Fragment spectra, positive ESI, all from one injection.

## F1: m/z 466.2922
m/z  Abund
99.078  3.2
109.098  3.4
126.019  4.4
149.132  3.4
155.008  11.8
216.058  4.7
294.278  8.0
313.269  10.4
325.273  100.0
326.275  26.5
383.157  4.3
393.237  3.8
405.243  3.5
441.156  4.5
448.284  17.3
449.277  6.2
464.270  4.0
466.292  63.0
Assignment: Lipid: LPE 17:1 (C22H44NO7P, [M+H]+). Double-bond position and branching are not determined. RT = 345 s.
Peaks:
  m/z 155.008 C3H8O5P+
  m/z 294.278 C19H36NO+
  m/z 313.269 C19H37O3+
  m/z 325.273 C20H37O3+
  m/z 466.292 C22H45NO7P+ (precursor)

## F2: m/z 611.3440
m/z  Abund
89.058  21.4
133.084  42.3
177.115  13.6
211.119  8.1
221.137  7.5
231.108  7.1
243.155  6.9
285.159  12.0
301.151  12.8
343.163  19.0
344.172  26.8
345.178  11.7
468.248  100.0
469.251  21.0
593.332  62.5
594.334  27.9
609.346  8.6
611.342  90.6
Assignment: Ion C33H47N4O7+, likely [M+H]+ of C33H46N4O7; structure open. Class: Tetrapyrroles and derivatives. RT = 222 s.
Peaks:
  m/z 243.155 C13H23O4+
  m/z 344.172 C22H22N3O+
  m/z 593.332 C33H45N4O6+ (H2O lost)
  m/z 611.342 C33H47N4O7+ (precursor)

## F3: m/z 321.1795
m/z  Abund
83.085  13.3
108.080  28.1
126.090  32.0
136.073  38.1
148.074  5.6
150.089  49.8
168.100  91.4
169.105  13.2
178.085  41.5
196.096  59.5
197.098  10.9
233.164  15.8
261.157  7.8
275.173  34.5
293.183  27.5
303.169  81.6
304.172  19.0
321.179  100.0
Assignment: Ion C17H25N2O4+, likely [M+H]+ of C17H24N2O4; structure open. RT = 213 s.
Peaks:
  m/z 83.085 C6H11+
  m/z 108.080 C7H10N+
  m/z 126.090 C7H12NO+
  m/z 136.073 C8H10NO+
  m/z 148.074 C9H10NO+
  m/z 150.089 C9H12NO+
  m/z 168.100 C9H14NO2+
  m/z 178.085 C10H12NO2+
  m/z 196.096 C10H14NO3+
  m/z 233.164 C14H21N2O+ (C3H4O3 lost)
  m/z 261.157 C15H21N2O2+ (C2H4O2 lost)
  m/z 275.173 C16H23N2O2+ (CH2O2 lost)
  m/z 293.183 C16H25N2O3+ (CO lost)
  m/z 303.169 C17H23N2O3+ (H2O lost)
  m/z 321.179 C17H25N2O4+ (precursor)

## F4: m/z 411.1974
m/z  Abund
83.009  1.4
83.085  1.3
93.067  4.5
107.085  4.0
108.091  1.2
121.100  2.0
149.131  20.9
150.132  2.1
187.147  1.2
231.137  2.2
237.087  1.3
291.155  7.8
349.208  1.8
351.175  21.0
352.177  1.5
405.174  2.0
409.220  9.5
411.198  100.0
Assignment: Ion C19H32NaO8+, likely [M+Na]+ of C19H32O8; structure open. RT = 319 s.
Peaks:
  m/z 83.009 C2H4NaO2+
  m/z 83.085 C6H11+
  m/z 107.085 C8H11+
  m/z 121.100 C9H13+
  m/z 149.131 C11H17+
  m/z 187.147 C14H19+
  m/z 351.175 C17H28NaO6+ (C2H4O2 lost)
  m/z 411.198 C19H32NaO8+ (precursor)

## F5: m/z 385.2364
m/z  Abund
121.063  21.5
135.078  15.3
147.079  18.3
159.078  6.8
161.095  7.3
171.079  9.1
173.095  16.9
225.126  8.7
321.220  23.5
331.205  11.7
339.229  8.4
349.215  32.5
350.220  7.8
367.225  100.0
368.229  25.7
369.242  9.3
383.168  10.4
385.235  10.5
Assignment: Ion formula C24H33O4+; adduct and structure open. RT = 281 s.
Peaks:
  m/z 121.063 C8H9O+
  m/z 135.078 C9H11O+
  m/z 147.079 C10H11O+
  m/z 159.078 C11H11O+
  m/z 161.095 C11H13O+
  m/z 171.079 C12H11O+
  m/z 173.095 C12H13O+
  m/z 225.126 C16H17O+
  m/z 321.220 C23H29O+ (CH2O2 + H2O lost)
  m/z 331.205 C24H27O+ (3 H2O lost)
  m/z 339.229 C23H31O2+ (CH2O2 lost)
  m/z 349.215 C24H29O2+ (2 H2O lost)
  m/z 367.225 C24H31O3+ (H2O lost)
  m/z 385.235 C24H33O4+ (precursor)

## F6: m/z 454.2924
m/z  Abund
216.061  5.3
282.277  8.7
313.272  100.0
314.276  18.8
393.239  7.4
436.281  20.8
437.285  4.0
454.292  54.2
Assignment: Lipid: LPE 16:0 (C21H44NO7P, [M+H]+). RT = 350 s.
Peaks:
  m/z 216.061 C5H15NO6P+
  m/z 282.277 C18H36NO+
  m/z 313.272 C19H37O3+
  m/z 393.239 C19H38O6P+ (C2H7NO lost)
  m/z 436.281 C21H43NO6P+ (H2O lost)
  m/z 454.292 C21H45NO7P+ (precursor)

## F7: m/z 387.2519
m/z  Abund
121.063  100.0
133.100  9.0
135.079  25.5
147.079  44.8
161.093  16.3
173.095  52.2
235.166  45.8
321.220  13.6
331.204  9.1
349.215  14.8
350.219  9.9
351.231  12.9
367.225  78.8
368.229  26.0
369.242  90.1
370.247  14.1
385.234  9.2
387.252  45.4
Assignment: Ion C24H35O4+, likely [M+H]+ of C24H34O4; structure open. RT = 278 s.
Peaks:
  m/z 121.063 C8H9O+
  m/z 133.100 C10H13+
  m/z 135.079 C9H11O+
  m/z 147.079 C10H11O+
  m/z 161.093 C11H13O+
  m/z 173.095 C12H13O+
  m/z 235.166 C15H23O2+
  m/z 321.220 C23H29O+ (CH6O3 lost)
  m/z 351.231 C24H31O2+ (2 H2O lost)
  m/z 369.242 C24H33O3+ (H2O lost)
  m/z 387.252 C24H35O4+ (precursor)

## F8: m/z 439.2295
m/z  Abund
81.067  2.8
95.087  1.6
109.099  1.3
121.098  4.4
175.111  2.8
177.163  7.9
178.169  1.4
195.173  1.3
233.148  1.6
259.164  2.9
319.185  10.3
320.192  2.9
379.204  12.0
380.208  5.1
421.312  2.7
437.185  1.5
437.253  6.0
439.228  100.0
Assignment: Ion C21H36NaO8+, likely [M+Na]+ of C21H36O8; structure open. RT = 346 s.
Peaks:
  m/z 175.111 C12H15O+
  m/z 177.163 C13H21+
  m/z 195.173 C13H23O+
  m/z 233.148 C13H22NaO2+
  m/z 259.164 C15H24NaO2+
  m/z 379.204 C19H32NaO6+ (C2H4O2 lost)
  m/z 439.228 C21H36NaO8+ (precursor)

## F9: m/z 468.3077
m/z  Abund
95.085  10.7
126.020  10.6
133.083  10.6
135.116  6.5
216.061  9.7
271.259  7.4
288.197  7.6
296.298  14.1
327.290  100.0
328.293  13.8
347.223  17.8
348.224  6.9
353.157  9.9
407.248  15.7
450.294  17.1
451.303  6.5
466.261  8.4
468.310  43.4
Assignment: [M+H]+ of LPE 17:0, C22H46NO7P (rule-based lipid annotation). RT = 368 s.
Peaks:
  m/z 95.085 C7H11+
  m/z 135.116 C10H15+
  m/z 216.061 C5H15NO6P+
  m/z 271.259 C17H35O2+
  m/z 327.290 C20H39O3+
  m/z 407.248 C20H40O6P+ (C2H7NO lost)
  m/z 450.294 C22H45NO6P+ (H2O lost)

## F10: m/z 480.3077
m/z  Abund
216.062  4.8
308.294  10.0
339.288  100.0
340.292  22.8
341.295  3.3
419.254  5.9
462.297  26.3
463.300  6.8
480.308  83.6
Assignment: Fragments are those of a lysophosphatidylethanolamine. Mass fits LPE 18:1, C23H46NO7P, as [M+H]+. RT = 360 s.
Peaks:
  m/z 308.294 C20H38NO+
  m/z 339.288 C21H39O3+
  m/z 419.254 C21H40O6P+ (C2H7NO lost)
  m/z 462.297 C23H45NO6P+ (H2O lost)
  m/z 480.308 C23H47NO7P+ (precursor)

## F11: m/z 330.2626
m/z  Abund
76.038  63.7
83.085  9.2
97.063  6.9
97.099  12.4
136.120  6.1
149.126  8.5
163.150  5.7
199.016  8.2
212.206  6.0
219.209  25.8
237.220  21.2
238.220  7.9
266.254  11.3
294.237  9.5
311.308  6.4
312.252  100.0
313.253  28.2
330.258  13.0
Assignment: C18H35NO4, [M+H]+: 3-hydroxyhexadecanoyl glycine or an isomer (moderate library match). CCCCCCCCCCCCCC(O)CC(=O)NCC(=O)O The spectrum does not place double bonds or branches. RT = 365 s.
Peaks:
  m/z 76.038 C2H6NO2+
  m/z 83.085 C6H11+
  m/z 97.063 C6H9O+
  m/z 97.099 C7H13+
  m/z 219.209 C16H27+
  m/z 237.220 C16H29O+ (C2H7NO3 lost)
  m/z 312.252 C18H34NO3+ (H2O lost)
  m/z 330.258 C18H36NO4+ (precursor)

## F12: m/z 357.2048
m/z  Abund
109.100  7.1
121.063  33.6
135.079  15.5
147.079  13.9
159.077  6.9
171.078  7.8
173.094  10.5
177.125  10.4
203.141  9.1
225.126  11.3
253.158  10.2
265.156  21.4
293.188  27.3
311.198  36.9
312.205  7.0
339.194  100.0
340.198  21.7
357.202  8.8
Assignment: Ion formula C22H29O4+; adduct and structure open. RT = 252 s.
Peaks:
  m/z 109.100 C8H13+
  m/z 121.063 C8H9O+
  m/z 135.079 C9H11O+
  m/z 147.079 C10H11O+
  m/z 159.077 C11H11O+
  m/z 171.078 C12H11O+
  m/z 173.094 C12H13O+
  m/z 177.125 C12H17O+
  m/z 203.141 C14H19O+
  m/z 225.126 C16H17O+
  m/z 253.158 C18H21O+
  m/z 265.156 C19H21O+ (C3H8O3 lost)
  m/z 293.188 C21H25O+ (CH2O2 + H2O lost)
  m/z 311.198 C21H27O2+ (CH2O2 lost)
  m/z 339.194 C22H27O3+ (H2O lost)
  m/z 357.202 C22H29O4+ (precursor)

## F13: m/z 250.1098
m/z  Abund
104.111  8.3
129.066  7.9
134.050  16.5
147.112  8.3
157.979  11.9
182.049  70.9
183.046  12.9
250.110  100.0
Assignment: Not annotated. RT = 245 s

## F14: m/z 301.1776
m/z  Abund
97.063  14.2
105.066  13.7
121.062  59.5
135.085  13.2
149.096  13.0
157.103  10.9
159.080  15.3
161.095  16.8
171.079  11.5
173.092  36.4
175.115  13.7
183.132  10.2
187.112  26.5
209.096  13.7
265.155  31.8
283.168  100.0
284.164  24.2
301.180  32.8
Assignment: Ion formula C19H25O3+; adduct and structure open. RT = 226 s.
Possible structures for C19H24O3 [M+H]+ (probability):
  CC12C=CC(=O)C=C1CCC1C2C(O)CC2(C)C(=O)CCC12 8%
  adrenosterone, CC12CC(=O)C3C(CCC4=CC(=O)CCC43C)C1CCC2=O 7%
  9alpha-hydroxyandrosta-1,4-diene-3,17-dione, CC12CCC3(O)C(CCC4=CC(=O)C=CC43C)C1CCC2=O 6%
  not listed 79%
Peaks:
  m/z 97.063 C6H9O+
  m/z 121.062 C8H9O+
  m/z 149.096 C10H13O+
  m/z 159.080 C11H11O+
  m/z 161.095 C11H13O+
  m/z 171.079 C12H11O+
  m/z 187.112 C13H15O+
  m/z 265.155 C19H21O+ (2 H2O lost)
  m/z 283.168 C19H23O2+ (H2O lost)
  m/z 301.180 C19H25O3+ (precursor)

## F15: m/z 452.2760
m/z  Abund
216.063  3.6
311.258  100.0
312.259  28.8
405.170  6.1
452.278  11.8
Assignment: Lipid: LPE 16:1 (C21H42NO7P, [M+H]+). RT = 327 s.
Peaks:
  m/z 311.258 C19H35O3+
  m/z 452.278 C21H43NO7P+ (precursor)

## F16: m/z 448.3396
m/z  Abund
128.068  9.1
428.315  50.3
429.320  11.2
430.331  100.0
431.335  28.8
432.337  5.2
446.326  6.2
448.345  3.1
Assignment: Ion formula C27H46NO4+; adduct and structure open. RT = 238 s.
Peaks:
  m/z 128.068 C6H10NO2+
  m/z 430.331 C27H44NO3+ (H2O lost)

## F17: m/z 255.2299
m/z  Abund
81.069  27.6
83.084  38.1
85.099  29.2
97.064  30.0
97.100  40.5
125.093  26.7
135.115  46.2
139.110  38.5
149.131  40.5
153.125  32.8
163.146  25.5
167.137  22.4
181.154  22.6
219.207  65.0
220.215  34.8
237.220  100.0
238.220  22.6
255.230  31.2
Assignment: Ion formula C16H31O2+; adduct and structure open. RT = 352 s.
Peaks:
  m/z 81.069 C6H9+
  m/z 83.084 C6H11+
  m/z 85.099 C6H13+
  m/z 97.064 C6H9O+
  m/z 97.100 C7H13+
  m/z 135.115 C10H15+
  m/z 139.110 C9H15O+
  m/z 153.125 C10H17O+
  m/z 219.207 C16H27+ (2 H2O lost)
  m/z 237.220 C16H29O+ (H2O lost)
  m/z 255.230 C16H31O2+ (precursor)

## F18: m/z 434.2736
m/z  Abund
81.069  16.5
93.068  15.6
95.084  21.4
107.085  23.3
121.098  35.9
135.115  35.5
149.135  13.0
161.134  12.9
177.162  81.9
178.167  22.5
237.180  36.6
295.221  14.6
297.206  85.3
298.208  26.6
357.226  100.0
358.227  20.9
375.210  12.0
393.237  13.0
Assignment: Ion formula C21H40NO8+; adduct and structure open. RT = 345 s.
Peaks:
  m/z 81.069 C6H9+
  m/z 93.068 C7H9+
  m/z 95.084 C7H11+
  m/z 107.085 C8H11+
  m/z 135.115 C10H15+
  m/z 177.162 C13H21+
  m/z 237.180 C15H25O2+
  m/z 295.221 C18H31O3+
  m/z 357.226 C19H33O6+ (C2H7NO2 lost)

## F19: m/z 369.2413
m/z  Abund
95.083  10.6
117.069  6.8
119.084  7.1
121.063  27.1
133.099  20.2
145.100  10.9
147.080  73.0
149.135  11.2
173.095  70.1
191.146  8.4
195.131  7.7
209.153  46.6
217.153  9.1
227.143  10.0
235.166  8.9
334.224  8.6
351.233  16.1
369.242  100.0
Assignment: Ion formula C24H33O3+; adduct and structure open. RT = 285 s.
Possible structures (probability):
  7alpha-Hydroxy-3-oxochola-1,4-dien-24-oic Acid, CC(CCC(=O)O)C1CCC2C3C(O)CC4=CC(=O)C=CC4(C)C3CCC12C as [M+H-H2O]+ 32%
  CC12C=CC(=O)C=C1CCC1C2CCC2(C)C(C(CO)CCC(=O)O)CCC12 as [M+H-H2O]+ 4%
  3-Oxochola-1,4,6-trien-24-oic acid, CC(CCC(=O)O)C1CCC2C3C=CC4=CC(=O)C=CC4(C)C3CCC12C as [M+H]+ 4%
  CCCC1CC2C3CCC4=CC(=O)C=CC4(C)C3=CCC2(C)C1C(=O)CO as [M+H]+ 3%
  CC(CCC(=O)O)C1CCC2C3CC(O)C4=CC(=O)C=CC4(C)C3CCC12C as [M+H-H2O]+ 3%
  not listed 54%
Peaks:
  m/z 95.083 C7H11+
  m/z 117.069 C9H9+
  m/z 119.084 C9H11+
  m/z 121.063 C8H9O+
  m/z 133.099 C10H13+
  m/z 145.100 C11H13+
  m/z 147.080 C10H11O+
  m/z 173.095 C12H13O+
  m/z 209.153 C13H21O2+
  m/z 235.166 C15H23O2+
  m/z 369.242 C24H33O3+ (precursor)

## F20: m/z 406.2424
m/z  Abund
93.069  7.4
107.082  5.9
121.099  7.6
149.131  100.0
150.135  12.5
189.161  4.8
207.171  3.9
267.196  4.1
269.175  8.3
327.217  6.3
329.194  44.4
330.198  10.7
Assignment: Ion C19H36NO8+, likely [M+NH4]+ of C19H32O8; structure open. RT = 317 s.
Peaks:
  m/z 93.069 C7H9+
  m/z 121.099 C9H13+
  m/z 149.131 C11H17+
  m/z 189.161 C14H21+
  m/z 327.217 C18H31O5+ (CH5NO3 lost)
  m/z 329.194 C17H29O6+ (C2H7NO2 lost)

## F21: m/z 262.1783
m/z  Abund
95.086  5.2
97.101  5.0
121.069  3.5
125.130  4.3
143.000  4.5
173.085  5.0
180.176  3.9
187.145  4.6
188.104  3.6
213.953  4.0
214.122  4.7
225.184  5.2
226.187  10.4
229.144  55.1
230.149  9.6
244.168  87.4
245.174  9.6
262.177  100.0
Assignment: Ion C16H24NO2+, likely [M+H]+ of C16H23NO2; structure open. RT = 339 s.
Peaks:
  m/z 95.086 C7H11+
  m/z 97.101 C7H13+
  m/z 125.130 C9H17+
  m/z 187.145 C14H19+ (C2H5NO2 lost)
  m/z 188.104 C12H14NO+ (C4H10O lost)
  m/z 214.122 C14H16NO+ (C2H8O lost)
  m/z 244.168 C16H22NO+ (H2O lost)
  m/z 262.177 C16H24NO2+ (precursor)

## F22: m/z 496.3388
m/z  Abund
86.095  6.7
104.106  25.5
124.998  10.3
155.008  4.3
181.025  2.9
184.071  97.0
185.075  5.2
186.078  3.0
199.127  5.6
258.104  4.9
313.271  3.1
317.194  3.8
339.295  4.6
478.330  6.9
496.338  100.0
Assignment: lysophosphatidylcholine; LPC 16:0; C24H50NO7P; [M+H]+. RT = 353 s.
Peaks:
  m/z 86.095 C5H12N+
  m/z 104.106 C5H14NO+
  m/z 124.998 C2H6O4P+
  m/z 155.008 C3H8O5P+
  m/z 184.071 C5H15NO4P+
  m/z 496.338 C24H51NO7P+ (precursor)

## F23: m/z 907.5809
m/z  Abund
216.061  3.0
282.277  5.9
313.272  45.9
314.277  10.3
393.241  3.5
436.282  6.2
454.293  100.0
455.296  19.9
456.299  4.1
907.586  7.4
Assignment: Ion formula C42H89N2O14P2+; adduct and structure open. RT = 351 s.
Peaks:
  m/z 282.277 C18H36NO+

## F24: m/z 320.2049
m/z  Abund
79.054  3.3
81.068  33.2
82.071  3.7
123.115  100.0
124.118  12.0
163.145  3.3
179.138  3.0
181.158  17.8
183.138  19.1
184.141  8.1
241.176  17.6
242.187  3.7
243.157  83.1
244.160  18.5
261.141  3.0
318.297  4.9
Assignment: Ion C15H30NO6+, likely [M+NH4]+ of C15H26O6; structure open. RT = 305 s.
Peaks:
  m/z 81.068 C6H9+
  m/z 123.115 C9H15+
  m/z 181.158 C12H21O+
  m/z 183.138 C11H19O2+
  m/z 241.176 C14H25O3+ (CH5NO3 lost)
  m/z 243.157 C13H23O4+ (C2H7NO2 lost)

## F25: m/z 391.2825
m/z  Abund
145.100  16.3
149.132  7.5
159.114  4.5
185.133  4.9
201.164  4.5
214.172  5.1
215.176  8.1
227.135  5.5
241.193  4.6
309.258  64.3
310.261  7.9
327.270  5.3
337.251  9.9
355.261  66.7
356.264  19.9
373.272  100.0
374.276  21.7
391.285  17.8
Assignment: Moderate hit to 12-Ketolithocholic acid, CC(CCC(=O)O)C1CCC2C3CCC4CC(O)CCC4(C)C3CC(=O)C12C; C24H38O4 as [M+H]+. The formula is firmer than the structure. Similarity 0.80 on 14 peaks. RT = 308 s.
Peaks:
  m/z 145.100 C11H13+
  m/z 149.132 C11H17+
  m/z 201.164 C15H21+
  m/z 215.176 C16H23+
  m/z 309.258 C23H33+ (CH6O4 lost)
  m/z 337.251 C24H33O+ (3 H2O lost)
  m/z 355.261 C24H35O2+ (2 H2O lost)
  m/z 373.272 C24H37O3+ (H2O lost)
  m/z 391.285 C24H39O4+ (precursor)

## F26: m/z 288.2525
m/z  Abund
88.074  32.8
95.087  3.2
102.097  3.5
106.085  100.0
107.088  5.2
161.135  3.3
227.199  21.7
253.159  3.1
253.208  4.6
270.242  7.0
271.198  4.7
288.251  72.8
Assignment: Lauryl diethanolamide, CCCCCCCCCCCC(=O)N(CCO)CCO or a close isomer (C16H33NO3, [M+H]+). Class: Fatty Acyls. RT = 316 s.
Possible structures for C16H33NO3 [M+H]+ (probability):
  Lauryl diethanolamide, CCCCCCCCCCCC(=O)N(CCO)CCO 15%
  not listed 85%
Peaks:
  m/z 88.074 C4H10NO+
  m/z 106.085 C4H12NO2+
  m/z 227.199 C14H27O2+ (C2H7NO lost)
  m/z 270.242 C16H32NO2+ (H2O lost)
  m/z 288.251 C16H34NO3+ (precursor)

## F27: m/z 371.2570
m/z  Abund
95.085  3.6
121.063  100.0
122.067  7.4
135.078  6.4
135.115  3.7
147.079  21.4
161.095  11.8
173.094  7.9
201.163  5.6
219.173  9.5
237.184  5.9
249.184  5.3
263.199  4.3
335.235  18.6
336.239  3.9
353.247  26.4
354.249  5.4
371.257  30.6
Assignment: Ion formula C24H35O3+; adduct and structure open. RT = 341 s.
Peaks:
  m/z 121.063 C8H9O+
  m/z 135.078 C9H11O+
  m/z 147.079 C10H11O+
  m/z 161.095 C11H13O+
  m/z 173.094 C12H13O+
  m/z 201.163 C15H21+
  m/z 219.173 C15H23O+
  m/z 237.184 C15H25O2+
  m/z 249.184 C16H25O2+
  m/z 263.199 C17H27O2+
  m/z 335.235 C24H31O+ (2 H2O lost)
  m/z 353.247 C24H33O2+ (H2O lost)
  m/z 371.257 C24H35O3+ (precursor)

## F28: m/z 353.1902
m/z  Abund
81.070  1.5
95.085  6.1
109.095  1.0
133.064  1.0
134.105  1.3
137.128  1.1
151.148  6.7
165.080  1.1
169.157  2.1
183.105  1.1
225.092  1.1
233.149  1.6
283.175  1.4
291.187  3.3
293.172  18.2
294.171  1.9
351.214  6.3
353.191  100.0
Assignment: Ion C17H30NaO6+, likely [M+Na]+ of C17H30O6; structure open. RT = 338 s.
Possible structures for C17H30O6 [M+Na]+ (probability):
  (3,7-diacetyloxy-2,8-dimethylnonan-5-yl) acetate, CC(=O)OC(CC(OC(C)=O)C(C)C)CC(OC(C)=O)C(C)C 11%
  2,2-bis(acetyloxymethyl)nonyl acetate, CCCCCCCC(COC(C)=O)(COC(C)=O)COC(C)=O 11%
  not listed 78%
Peaks:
  m/z 81.070 C6H9+
  m/z 95.085 C7H11+
  m/z 133.064 C9H9O+
  m/z 151.148 C11H19+
  m/z 169.157 C11H21O+
  m/z 291.187 C16H28NaO3+ (CH2O3 lost)
  m/z 353.191 C17H30NaO6+ (precursor)

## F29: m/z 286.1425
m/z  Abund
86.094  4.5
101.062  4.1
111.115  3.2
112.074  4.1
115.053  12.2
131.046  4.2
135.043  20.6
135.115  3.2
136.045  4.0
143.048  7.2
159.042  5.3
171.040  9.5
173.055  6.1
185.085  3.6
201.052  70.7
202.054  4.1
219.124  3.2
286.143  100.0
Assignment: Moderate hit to Piperine, O=C(C=CC=Cc1ccc2c(c1)OCO2)N1CCCCC1; C17H19NO3 as [M+H]+. The formula is firmer than the structure. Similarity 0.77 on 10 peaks. RT = 300 s.
Peaks:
  m/z 86.094 C5H12N+
  m/z 112.074 C6H10NO+
  m/z 115.053 C9H7+
  m/z 135.043 C8H7O2+
  m/z 143.048 C10H7O+
  m/z 159.042 C10H7O2+
  m/z 201.052 C12H9O3+ (C5H11N lost)
  m/z 286.143 C17H20NO3+ (precursor)

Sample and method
Source: Homo sapiens
Mass spectrometer: maXis impact HD
Study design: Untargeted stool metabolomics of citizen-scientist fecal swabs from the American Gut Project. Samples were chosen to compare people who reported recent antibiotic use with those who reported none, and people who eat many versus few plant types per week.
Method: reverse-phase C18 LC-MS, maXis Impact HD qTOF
Material: stool (fecal swab)
Extract: 90% ethanol-water
Project: American Gut Phase 1 - Metabolomics
